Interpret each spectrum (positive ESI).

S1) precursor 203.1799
105.0692 162 C8H9+
107.0860 79 C8H11+
109.1014 69 C8H13+
119.0859 140 C9H11+
130.0674 65
133.1038 108
147.1171 364 C11H15+
160.0318 53
161.1330 103 C12H17+
203.1794 999 C15H23+ (precursor)
Interpretation: Composition C15H23+; not identified further. Retention time: 4.5 min.

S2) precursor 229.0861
131.0482 36
155.0863 19 C12H11+
159.0447 50 C10H7O2+
175.0389 111 C10H7O3+
176.0423 17
185.0625 16
187.0373 65
213.0548 54 C13H9O3+
214.0623 52 C13H10O3+•
229.0867 999 C14H13O3+ (precursor)
Interpretation: Likely formula C14H12O3 ([M+H]+, ion C14H13O3+). Retention time: 4.3 min.
Structure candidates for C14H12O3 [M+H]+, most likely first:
Seselin, CC1(C)C=Cc2c(ccc3ccc(=O)oc23)O1 19%
Xanthyletin, CC1(C)C=Cc2cc3ccc(=O)oc3cc2O1 11%
none of these 70%

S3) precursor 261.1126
121.0650 18
149.0606 23
162.0311 116 C9H6O3+•
177.0545 22
190.0266 130 C10H6O4+•
205.0503 999 C11H9O4+
206.0535 140
219.0657 20
259.0973 34
261.1129 420 C15H17O4+ (precursor)
Interpretation: Likely formula C15H16O4 ([M+H]+, ion C15H17O4+). Retention time: 5.1 min.

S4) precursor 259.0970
189.0549 102 C11H9O3+
201.0560 50
205.0507 68 C11H9O4+
213.0564 32
217.0502 61 C12H9O4+
227.0703 97 C14H11O3+
229.0496 290 C13H9O4+
230.0559 47
244.0708 47
259.0981 999 C15H15O4+ (precursor)
Interpretation: Composition C15H15O4+; not identified further. Retention time: 4.3 min.

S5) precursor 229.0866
131.0483 78
147.0438 51 C9H7O2+
155.0857 33 C12H11+
159.0439 54 C10H7O2+
175.0390 251 C10H7O3+
187.0424 75
189.0539 116
213.0551 87 C13H9O3+
214.0624 69 C13H10O3+•
229.0861 999 C14H13O3+ (precursor)
Interpretation: Likely formula C14H12O3 ([M+H]+, ion C14H13O3+). Retention time: 4.8 min.
Structure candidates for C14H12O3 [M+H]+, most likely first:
Seselin, CC1(C)C=Cc2c(ccc3ccc(=O)oc23)O1 19%
Xanthyletin, CC1(C)C=Cc2cc3ccc(=O)oc3cc2O1 11%
none of these 70%

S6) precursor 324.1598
105.0340 999 C7H5O+
239.0712 142 C15H11O3+
241.0511 187
248.1452 80
253.0845 89
271.0970 262
281.0810 91
283.0970 88
285.1138 78
297.1129 338
Interpretation: Composition C20H22NO3+; not identified further. Retention time: 4.5 min.

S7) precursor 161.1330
79.0540 43 C6H7+
81.0700 153 C6H9+
82.0742 28
91.0547 77 C7H7+
93.0691 34 C7H9+
105.0696 360 C8H9+
119.0854 276 C9H11+
120.0885 30
133.1022 180 C10H13+
161.1327 999 C12H17+ (precursor)
Interpretation: Composition C12H17+; not identified further. Retention time: 5.0 min.

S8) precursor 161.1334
81.0694 79 C6H9+
91.0525 39
93.0700 60 C7H9+
95.0860 46 C7H11+
105.0694 388 C8H9+
107.0863 159 C8H11+
119.0852 119 C9H11+
120.0925 39 C9H12+•
133.1009 106 C10H13+
161.1323 999 C12H17+ (precursor)
Interpretation: Composition C12H17+; not identified further. Retention time: 5.0 min.
Structure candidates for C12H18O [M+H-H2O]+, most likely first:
1-ethenyl-2-methyl-5-prop-1-en-2-ylcyclohex-2-en-1-ol, C=CC1(O)CC(C(=C)C)CC=C1C 6%
CC1(C)C2CC=C(C3(O)CC3)C1C2 6%
3-(6,6-dimethyl-2-bicyclo[3.1.1]hept-2-enyl)prop-2-en-1-ol, CC1(C)C2CC=C(C=CCO)C1C2 4%
4,7-dimethyl-2,3,4,4a,5,6-hexahydronaphthalen-2-ol, CC1=CC2=CC(O)CC(C)C2CC1 3%
none of these 81%

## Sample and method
Species: Citrus sinensis
MS platform: maXis 4G
Study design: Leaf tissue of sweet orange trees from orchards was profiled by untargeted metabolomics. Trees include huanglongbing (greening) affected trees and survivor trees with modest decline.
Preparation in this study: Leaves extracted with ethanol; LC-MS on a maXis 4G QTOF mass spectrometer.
Method: maXis 4G LC-MS
Material: leaf
Extract: ethanol
Dataset: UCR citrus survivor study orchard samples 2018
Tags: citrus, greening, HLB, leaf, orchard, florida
